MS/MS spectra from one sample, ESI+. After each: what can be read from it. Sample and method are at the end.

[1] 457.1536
strong (>30%): 199.036 231.063
medium (5-30%): 177.055 [C10H9O3+] 191.070 203.068 213.052 248.067 251.052 [C13H9F2O3+] 457.152 [C20H19F2N8O3+ (precursor)]
weak (<5%): 149.060 173.132 198.029 202.060 219.026 233.043 407.112
Result: Level 4: C20H18F2N8O3 | [M+H]+. tR 3.9 min.

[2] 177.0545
strong (>30%): 93.070 [C7H9+ loss of C3O3] 149.060 [C9H9O2+ loss of CO] 177.054 [C10H9O3+ (precursor)]
medium (5-30%): 91.055 [C7H7+ loss of C3H2O3] 95.050 [C6H7O+ loss of C4H2O2] 121.065 [C8H9O+ loss of C2O2]
weak (<5%): 103.055 105.070 128.951 131.049
Result: Composition C10H9O3+; not identified further. Class: Benzofurans. tR 3.9 min.

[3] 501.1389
strong (>30%): 214.024 261.073 [C10H9N6O3+] 451.099 [C18H13N9O6+•] 501.140 [C19H18FN10O6+ (precursor)]
medium (5-30%): 203.068 217.048 217.083 229.048 231.026 231.062 232.034 245.043 246.050 263.053 [C9H7N6O4+] 263.089 [C10H11N6O3+] 289.069 [C11H9N6O4+] 407.108 [C17H13N9O4+•] 419.074 421.125 423.104 433.089 455.133 [C18H16FN10O4+ loss of CH2O2] 465.116 [C19H15N9O6+•] 483.129 [C19H16FN10O5+ loss of H2O]
weak (<5%): 213.016 389.099 399.100 469.105
Result: Formula only (level 4): ion C19H18FN10O6+; adduct uncertain. tR 3.9 min.

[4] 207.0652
strong (>30%): 147.044 [C9H7O2+ loss of C2H4O2] 175.039 [C10H7O3+ loss of CH4O] 193.049 [C10H9O4+ loss of CH2] 207.065 [C11H11O4+ (precursor)]
medium (5-30%): 91.055 [C7H7+] 119.049 [C8H7O+ loss of C3H4O3] 165.055 [C9H9O3+ loss of C2H2O] 179.070 [C10H11O3+ loss of CO]
weak (<5%): 129.034 [C9H5O+ loss of C2H6O3] 135.081 148.052 151.075
Result: Composition C11H11O4+; not identified further. tR 3.9 min.

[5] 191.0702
strong (>30%): 131.049 [C9H7O+ loss of C2H4O2] 159.044 [C10H7O2+ loss of CH4O] 191.070 [C11H11O3+ (precursor)]
medium (5-30%): 103.055 [C8H7+ loss of C3H4O3] 119.086 [C9H11+ loss of C2O3]
weak (<5%): 77.039 79.055 91.055 95.050 [C6H7O+ loss of C5H4O2] 132.057 135.080 149.060 177.055 [C10H9O3+ loss of CH2]
Result: Composition C11H11O3+; not identified further. Possibly formed in the source. tR 3.9 min.

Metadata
Source: Stachytarpheta cayennensis
Acquired on: Q Exactive
Material: plant
Method: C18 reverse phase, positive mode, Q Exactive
Extract: methanol-water (4:1)
Latitude and longitude as deposited: 21.64 N, 158.06 W
Data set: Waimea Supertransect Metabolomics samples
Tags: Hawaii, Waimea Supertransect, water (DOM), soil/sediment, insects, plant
